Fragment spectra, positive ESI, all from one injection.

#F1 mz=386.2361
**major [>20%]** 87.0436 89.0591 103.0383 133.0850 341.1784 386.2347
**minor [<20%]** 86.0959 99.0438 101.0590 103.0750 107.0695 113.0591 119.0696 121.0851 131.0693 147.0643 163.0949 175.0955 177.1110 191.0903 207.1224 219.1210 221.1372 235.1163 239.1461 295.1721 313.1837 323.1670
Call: Likely formula C16H32O9 ([M+NH4]+, ion C16H36NO9+). Observed at 188 s.
Fragment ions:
87.0436: C4H7O2+
89.0591: C4H9O2+
101.0590: C5H9O2+
103.0383: C4H7O3+
107.0695: C4H11O3+
131.0693: C6H11O3+
133.0850: C6H13O3+
147.0643: C6H11O4+
163.0949: C7H15O4+
175.0955: C8H15O4+
177.1110: C8H17O4+
191.0903: C8H15O5+
221.1372: C10H21O5+
313.1837: C13H29O8+ (C3H7NO lost)
323.1670: C14H27O8+ (C2H9NO lost)
341.1784: C14H29O9+ (C2H7N lost)
386.2347: C16H36NO9+ (precursor)
Chance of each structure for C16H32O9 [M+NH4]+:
CCOC(=O)COCCOCCOCCOCCOCCOCCO (14%)
none of these (86%)

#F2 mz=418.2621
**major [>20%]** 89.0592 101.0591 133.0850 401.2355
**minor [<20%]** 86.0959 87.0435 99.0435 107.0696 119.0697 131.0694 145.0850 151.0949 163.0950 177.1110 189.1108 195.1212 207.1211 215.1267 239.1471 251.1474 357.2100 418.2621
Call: Likely formula C17H36O10 ([M+NH4]+, ion C17H40NO10+). Observed at 190 s.
Fragment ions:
87.0435: C4H7O2+
89.0592: C4H9O2+
101.0591: C5H9O2+
133.0850: C6H13O3+
145.0850: C7H13O3+
151.0949: C6H15O4+
163.0950: C7H15O4+
177.1110: C8H17O4+
189.1108: C9H17O4+
195.1212: C8H19O5+
207.1211: C9H19O5+
239.1471: C10H23O6+
401.2355: C17H37O10+ (NH3 lost)
418.2621: C17H40NO10+ (precursor)
Chance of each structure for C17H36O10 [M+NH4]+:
OCCOCCOCCOCCOCCOCC(O)COCCOCCO (in silico) (8%)
OCCOCCOCCOCCOCC(O)COCCOCCOCCO (in silico) (7%)
none of these (85%)

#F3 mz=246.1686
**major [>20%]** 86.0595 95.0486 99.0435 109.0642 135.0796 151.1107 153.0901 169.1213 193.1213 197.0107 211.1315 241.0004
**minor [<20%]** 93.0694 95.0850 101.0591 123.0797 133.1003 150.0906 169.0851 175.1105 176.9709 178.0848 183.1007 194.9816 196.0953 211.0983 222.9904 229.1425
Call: The ion is C12H24NO4+. Observed at 197 s.
Fragment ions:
93.0694: C7H9+
95.0486: C6H7O+
95.0850: C7H11+
99.0435: C5H7O2+
101.0591: C5H9O2+
109.0642: C7H9O+
123.0797: C8H11O+
133.1003: C10H13+
135.0796: C9H11O+
150.0906: C9H12NO+ (C3H12O3 lost)
151.1107: C10H15O+ (C2H9NO3 lost)
153.0901: C9H13O2+ (C3H11NO2 lost)
169.0851: C9H13O3+ (C3H11NO lost)
169.1213: C10H17O2+ (C2H7NO2 lost)
175.1105: C12H15O+ (H9NO3 lost)
183.1007: C10H15O3+ (C2H9NO lost)
193.1213: C12H17O2+ (2 H2O + NH3 lost)
211.1315: C12H19O3+ (H2O + NH3 lost)
229.1425: C12H21O4+ (NH3 lost)

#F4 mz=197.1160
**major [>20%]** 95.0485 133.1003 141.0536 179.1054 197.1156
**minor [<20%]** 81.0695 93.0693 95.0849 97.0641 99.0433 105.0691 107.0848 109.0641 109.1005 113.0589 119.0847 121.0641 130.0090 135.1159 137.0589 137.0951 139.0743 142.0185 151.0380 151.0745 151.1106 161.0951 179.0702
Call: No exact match. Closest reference: a known compound, C=CCc1cc(OC)c(O)cc1C ([M+H]+ 179.1067), shifted by +18.0106 (+H2O). Ion formula C11H17O3+. The link is tentative. Observed at 199 s.
Fragment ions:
81.0695: C6H9+
93.0693: C7H9+
95.0485: C6H7O+
95.0849: C7H11+
105.0691: C8H9+ (C3H8O3 lost)
107.0848: C8H11+ (C3H6O3 lost)
109.0641: C7H9O+ (C4H8O2 lost)
109.1005: C8H13+ (C3H4O3 lost)
113.0589: C6H9O2+ (C5H8O lost)
119.0847: C9H11+ (C2H6O3 lost)
121.0641: C8H9O+ (C3H8O2 lost)
133.1003: C10H13+ (CH2O2 + H2O lost)
135.1159: C10H15+ (CH2O3 lost)
137.0951: C9H13O+ (C2H4O2 lost)
139.0743: C8H11O2+ (C3H6O lost)
141.0536: C7H9O3+ (C4H8 lost)
151.0745: C9H11O2+ (C2H6O lost)
151.1106: C10H15O+ (CH2O2 lost)
161.0951: C11H13O+ (2 H2O lost)
179.1054: C11H15O2+ (H2O lost)
197.1156: C11H17O3+ (precursor)

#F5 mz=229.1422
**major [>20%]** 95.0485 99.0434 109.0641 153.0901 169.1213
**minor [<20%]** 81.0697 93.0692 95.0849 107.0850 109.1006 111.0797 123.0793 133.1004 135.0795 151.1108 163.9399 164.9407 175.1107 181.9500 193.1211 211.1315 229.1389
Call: The ion is C12H21O4+. Observed at 200 s.
Fragment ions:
93.0692: C7H9+
95.0485: C6H7O+
95.0849: C7H11+
99.0434: C5H7O2+
107.0850: C8H11+
109.0641: C7H9O+
111.0797: C7H11O+
133.1004: C10H13+ (C2H8O4 lost)
135.0795: C9H11O+ (C3H10O3 lost)
151.1108: C10H15O+ (C2H6O3 lost)
153.0901: C9H13O2+ (C3H8O2 lost)
169.1213: C10H17O2+ (C2H4O2 lost)
193.1211: C12H17O2+ (2 H2O lost)
211.1315: C12H19O3+ (H2O lost)

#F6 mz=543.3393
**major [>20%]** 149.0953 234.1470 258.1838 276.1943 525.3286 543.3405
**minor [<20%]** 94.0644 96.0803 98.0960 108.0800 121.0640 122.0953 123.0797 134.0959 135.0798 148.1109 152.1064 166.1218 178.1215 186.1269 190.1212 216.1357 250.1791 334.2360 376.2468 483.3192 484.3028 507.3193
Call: The ion is C31H47N2O6+. Observed at 201 s.
Fragment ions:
94.0644: C6H8N+
96.0803: C6H10N+
98.0960: C6H12N+
108.0800: C7H10N+
121.0640: C8H9O+
122.0953: C8H12N+
123.0797: C8H11O+
134.0959: C9H12N+
135.0798: C9H11O+
148.1109: C10H14N+
149.0953: C10H13O+
152.1064: C9H14NO+
166.1218: C10H16NO+
178.1215: C11H16NO+
186.1269: C13H16N+
190.1212: C12H16NO+
234.1470: C14H20NO2+
250.1791: C15H24NO2+
258.1838: C17H24NO+
276.1943: C17H26NO2+
334.2360: C20H32NO3+
376.2468: C22H34NO4+
483.3192: C29H43N2O4+ (C2H4O2 lost)
484.3028: C29H42NO5+ (C2H5NO lost)
507.3193: C31H43N2O4+ (2 H2O lost)
525.3286: C31H45N2O5+ (H2O lost)
543.3405: C31H47N2O6+ (precursor)

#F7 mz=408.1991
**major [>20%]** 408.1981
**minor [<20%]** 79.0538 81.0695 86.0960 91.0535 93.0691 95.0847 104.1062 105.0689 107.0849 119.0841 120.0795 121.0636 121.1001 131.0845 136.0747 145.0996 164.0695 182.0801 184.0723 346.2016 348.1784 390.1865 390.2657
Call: Best ion formula, uncertain: C21H30NO7+. Observed at 201 s.
Fragment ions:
79.0538: C6H7+
86.0960: C5H12N+
91.0535: C7H7+
93.0691: C7H9+
95.0847: C7H11+
104.1062: C5H14NO+
105.0689: C8H9+
120.0795: C8H10N+
131.0845: C10H11+
136.0747: C8H10NO+
145.0996: C11H13+
164.0695: C9H10NO2+
182.0801: C9H12NO3+
348.1784: C19H26NO5+ (C2H4O2 lost)
408.1981: C21H30NO7+ (precursor)

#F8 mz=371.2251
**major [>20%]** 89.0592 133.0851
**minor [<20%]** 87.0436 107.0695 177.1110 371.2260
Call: The ion is C16H35O9+. Observed at 202 s.
Fragment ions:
89.0592: C4H9O2+
133.0851: C6H13O3+
177.1110: C8H17O4+
371.2260: C16H35O9+ (precursor)

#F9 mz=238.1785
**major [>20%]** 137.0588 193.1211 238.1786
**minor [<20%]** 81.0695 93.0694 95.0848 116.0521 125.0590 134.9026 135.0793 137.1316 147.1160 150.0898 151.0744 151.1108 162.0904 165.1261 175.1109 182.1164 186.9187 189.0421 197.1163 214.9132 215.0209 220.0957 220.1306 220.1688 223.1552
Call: Likely formula C14H23NO2 ([M+H]+, ion C14H24NO2+). Observed at 204 s.
Fragment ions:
81.0695: C6H9+
125.0590: C7H9O2+
135.0793: C9H11O+
137.0588: C8H9O2+
147.1160: C11H15+ (C3H9NO2 lost)
151.0744: C9H11O2+ (C5H13N lost)
151.1108: C10H15O+ (C4H9NO lost)
165.1261: C11H17O+ (C3H7NO lost)
175.1109: C12H15O+ (C2H9NO lost)
182.1164: C10H16NO2+ (C4H8 lost)
193.1211: C12H17O2+ (C2H7N lost)
223.1552: C13H21NO2+•
238.1786: C14H24NO2+ (precursor)

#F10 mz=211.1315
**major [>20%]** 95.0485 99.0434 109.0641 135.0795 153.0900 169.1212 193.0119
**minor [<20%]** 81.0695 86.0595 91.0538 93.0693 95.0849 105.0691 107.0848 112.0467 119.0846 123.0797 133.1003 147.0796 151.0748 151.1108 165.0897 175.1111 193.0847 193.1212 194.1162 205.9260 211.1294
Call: The ion is C12H19O3+. Observed at 205 s.
Fragment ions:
81.0695: C6H9+
91.0538: C7H7+
93.0693: C7H9+
95.0485: C6H7O+
95.0849: C7H11+
99.0434: C5H7O2+
105.0691: C8H9+
107.0848: C8H11+
109.0641: C7H9O+
119.0846: C9H11+ (C3H8O3 lost)
123.0797: C8H11O+ (C4H8O2 lost)
133.1003: C10H13+ (C2H6O3 lost)
135.0795: C9H11O+ (C3H8O2 lost)
147.0796: C10H11O+ (C2H8O2 lost)
151.0748: C9H11O2+ (C3H8O lost)
151.1108: C10H15O+ (C2H4O2 lost)
153.0900: C9H13O2+ (C3H6O lost)
165.0897: C10H13O2+ (C2H6O lost)
169.1212: C10H17O2+ (C2H2O lost)
175.1111: C12H15O+ (2 H2O lost)
193.1212: C12H17O2+ (H2O lost)
211.1294: C12H19O3+ (precursor)

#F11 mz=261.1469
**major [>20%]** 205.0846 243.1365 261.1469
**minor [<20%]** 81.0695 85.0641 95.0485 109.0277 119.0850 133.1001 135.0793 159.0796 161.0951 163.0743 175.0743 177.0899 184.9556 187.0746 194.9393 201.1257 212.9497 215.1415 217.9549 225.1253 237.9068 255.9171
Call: The ion is C16H21O3+. Observed at 206 s.
Fragment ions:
95.0485: C6H7O+
109.0277: C6H5O2+
133.1001: C10H13+
161.0951: C11H13O+
163.0743: C10H11O2+ (C6H10O lost)
175.0743: C11H11O2+ (C5H10O lost)
177.0899: C11H13O2+ (C5H8O lost)
205.0846: C12H13O3+ (C4H8 lost)
243.1365: C16H19O2+ (H2O lost)
261.1469: C16H21O3+ (precursor)

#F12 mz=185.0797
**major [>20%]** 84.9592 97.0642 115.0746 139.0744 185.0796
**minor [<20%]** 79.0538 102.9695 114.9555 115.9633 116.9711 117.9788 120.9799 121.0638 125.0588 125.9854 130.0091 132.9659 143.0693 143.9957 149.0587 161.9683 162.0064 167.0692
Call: The ion is C9H13O4+. Observed at 207 s.
Fragment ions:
97.0642: C6H9O+ (C3H4O3 lost)
115.0746: C6H11O2+ (C3H2O2 lost)
125.0588: C7H9O2+ (C2H4O2 lost)
139.0744: C8H11O2+ (CH2O2 lost)
143.0693: C7H11O3+ (C2H2O lost)
185.0796: C9H13O4+ (precursor)

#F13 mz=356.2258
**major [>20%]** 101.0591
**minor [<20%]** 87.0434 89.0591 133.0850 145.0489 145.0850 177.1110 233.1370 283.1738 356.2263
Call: Likely formula C15H30O8 ([M+NH4]+, ion C15H34NO8+). Observed at 207 s.
Fragment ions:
89.0591: C4H9O2+
101.0591: C5H9O2+
133.0850: C6H13O3+
145.0850: C7H13O3+
283.1738: C12H27O7+ (C3H7NO lost)
356.2263: C15H34NO8+ (precursor)
Chance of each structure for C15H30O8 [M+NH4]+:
OCCOCCOCCOCCOCCOCCOCC1CO1 (12%)
O=CCCOCCOCCOCCOCCOCCOCCO (in silico) (6%)
CC(=O)COCCOCCOCCOCCOCCOCCO (in silico) (4%)
none of these (78%)

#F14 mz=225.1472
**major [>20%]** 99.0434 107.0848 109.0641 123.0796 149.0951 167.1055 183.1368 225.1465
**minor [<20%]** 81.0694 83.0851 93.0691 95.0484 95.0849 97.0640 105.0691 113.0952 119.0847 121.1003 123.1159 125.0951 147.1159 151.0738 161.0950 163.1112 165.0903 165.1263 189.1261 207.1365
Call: The ion is C13H21O3+. Observed at 208 s.
Fragment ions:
81.0694: C6H9+
83.0851: C6H11+
93.0691: C7H9+
95.0484: C6H7O+
95.0849: C7H11+
99.0434: C5H7O2+
105.0691: C8H9+
107.0848: C8H11+
109.0641: C7H9O+
113.0952: C7H13O+
119.0847: C9H11+
121.1003: C9H13+
123.0796: C8H11O+
123.1159: C9H15+
125.0951: C8H13O+
147.1159: C11H15+ (C2H6O3 lost)
149.0951: C10H13O+ (C3H8O2 lost)
161.0950: C11H13O+ (C2H8O2 lost)
163.1112: C11H15O+ (C2H6O2 lost)
165.0903: C10H13O2+ (C3H8O lost)
165.1263: C11H17O+ (C2H4O2 lost)
167.1055: C10H15O2+ (C3H6O lost)
183.1368: C11H19O2+ (C2H2O lost)
189.1261: C13H17O+ (2 H2O lost)
207.1365: C13H19O2+ (H2O lost)
225.1465: C13H21O3+ (precursor)

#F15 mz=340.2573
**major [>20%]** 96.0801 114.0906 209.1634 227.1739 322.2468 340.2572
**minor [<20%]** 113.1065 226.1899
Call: The ion is C18H34N3O3+. Likely class: Lactams. Observed at 208 s.
Fragment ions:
96.0801: C6H10N+
113.1065: C6H13N2+
114.0906: C6H12NO+
209.1634: C12H21N2O+
226.1899: C12H24N3O+
227.1739: C12H23N2O2+
322.2468: C18H32N3O2+ (H2O lost)
340.2572: C18H34N3O3+ (precursor)

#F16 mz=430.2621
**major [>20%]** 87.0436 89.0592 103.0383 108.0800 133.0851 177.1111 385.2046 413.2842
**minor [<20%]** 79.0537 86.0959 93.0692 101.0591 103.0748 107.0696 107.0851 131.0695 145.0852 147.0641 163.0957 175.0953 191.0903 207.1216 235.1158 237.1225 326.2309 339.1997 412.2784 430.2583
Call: The ion is C18H40NO10+. Observed at 209 s.
Fragment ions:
79.0537: C6H7+
87.0436: C4H7O2+
89.0592: C4H9O2+
93.0692: C7H9+
101.0591: C5H9O2+
103.0383: C4H7O3+
103.0748: C5H11O2+
107.0696: C4H11O3+
107.0851: C8H11+
131.0695: C6H11O3+
133.0851: C6H13O3+
147.0641: C6H11O4+
163.0957: C7H15O4+
175.0953: C8H15O4+
177.1111: C8H17O4+
191.0903: C8H15O5+
207.1216: C9H19O5+
235.1158: C10H19O6+
339.1997: C15H31O8+ (C3H9NO2 lost)
385.2046: C16H33O10+ (C2H7N lost)
430.2583: C18H40NO10+ (precursor)

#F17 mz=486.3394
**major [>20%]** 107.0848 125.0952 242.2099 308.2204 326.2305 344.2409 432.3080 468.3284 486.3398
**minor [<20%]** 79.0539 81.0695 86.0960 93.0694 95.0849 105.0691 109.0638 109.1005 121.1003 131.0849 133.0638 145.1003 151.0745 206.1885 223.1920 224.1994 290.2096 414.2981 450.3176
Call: The ion is C26H48NO7+. Observed at 213 s.
Fragment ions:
79.0539: C6H7+
81.0695: C6H9+
86.0960: C5H12N+
93.0694: C7H9+
95.0849: C7H11+
105.0691: C8H9+
107.0848: C8H11+
109.0638: C7H9O+
109.1005: C8H13+
121.1003: C9H13+
125.0952: C8H13O+
131.0849: C10H11+
133.0638: C9H9O+
145.1003: C11H13+
151.0745: C9H11O2+
206.1885: C14H24N+
224.1994: C14H26NO+
242.2099: C14H28NO2+
308.2204: C18H30NO3+
326.2305: C18H32NO4+
344.2409: C18H34NO5+
414.2981: C26H40NO3+ (H8O4 lost)
432.3080: C26H42NO4+ (3 H2O lost)
450.3176: C26H44NO5+ (2 H2O lost)
468.3284: C26H46NO6+ (H2O lost)
486.3398: C26H48NO7+ (precursor)

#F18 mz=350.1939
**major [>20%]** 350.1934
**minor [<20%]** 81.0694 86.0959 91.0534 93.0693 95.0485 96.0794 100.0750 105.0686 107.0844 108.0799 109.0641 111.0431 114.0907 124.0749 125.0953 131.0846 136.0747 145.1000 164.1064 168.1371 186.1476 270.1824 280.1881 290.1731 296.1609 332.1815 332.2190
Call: The ion is C19H28NO5+. Observed at 214 s.
Fragment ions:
81.0694: C6H9+
86.0959: C5H12N+
91.0534: C7H7+
93.0693: C7H9+
95.0485: C6H7O+
96.0794: C6H10N+
100.0750: C5H10NO+
105.0686: C8H9+
107.0844: C8H11+
108.0799: C7H10N+
109.0641: C7H9O+
111.0431: C6H7O2+
114.0907: C6H12NO+
124.0749: C7H10NO+
125.0953: C8H13O+
131.0846: C10H11+
136.0747: C8H10NO+
145.1000: C11H13+
164.1064: C10H14NO+
168.1371: C10H18NO+
186.1476: C10H20NO2+
280.1881: C16H26NO3+ (C3H2O2 lost)
290.1731: C17H24NO3+ (C2H4O2 lost)
350.1934: C19H28NO5+ (precursor)

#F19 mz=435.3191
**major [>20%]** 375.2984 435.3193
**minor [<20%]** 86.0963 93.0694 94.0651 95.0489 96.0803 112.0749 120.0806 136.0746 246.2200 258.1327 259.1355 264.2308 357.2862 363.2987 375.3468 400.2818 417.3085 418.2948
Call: The ion is C25H43N2O4+. Observed at 214 s.
Fragment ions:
246.2200: C17H28N+
264.2308: C17H30NO+
375.2984: C23H39N2O2+ (C2H4O2 lost)
400.2818: C25H38NO3+ (H2O + NH3 lost)
417.3085: C25H41N2O3+ (H2O lost)
435.3193: C25H43N2O4+ (precursor)

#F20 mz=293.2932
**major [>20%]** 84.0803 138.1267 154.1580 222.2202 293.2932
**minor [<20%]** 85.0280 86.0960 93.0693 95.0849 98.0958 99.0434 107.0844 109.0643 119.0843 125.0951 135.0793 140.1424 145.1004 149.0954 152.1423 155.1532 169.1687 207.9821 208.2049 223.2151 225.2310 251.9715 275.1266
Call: The ion is C19H37N2+. Observed at 215 s.
Fragment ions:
84.0803: C5H10N+
86.0960: C5H12N+
138.1267: C9H16N+
140.1424: C9H18N+
152.1423: C10H18N+
154.1580: C10H20N+
155.1532: C9H19N2+
208.2049: C14H26N+ (C5H11N lost)
222.2202: C15H28N+ (C4H9N lost)
223.2151: C14H27N2+ (C5H10 lost)
225.2310: C14H29N2+ (C5H8 lost)
293.2932: C19H37N2+ (precursor)

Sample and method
Source given for the study: environmental samples
Acquired on: Q Exactive
Preparation in this study: Seawater DOM extracted by PPL solid-phase extraction; aerosol samples collected on filters; LC-MS/MS on Q Exactive; 10 uL injection for DOM.
Run details: bloom: 2; setting: BEAST 2018 mesocosm experiment; time: time point A; material: sea spray aerosol
Dataset: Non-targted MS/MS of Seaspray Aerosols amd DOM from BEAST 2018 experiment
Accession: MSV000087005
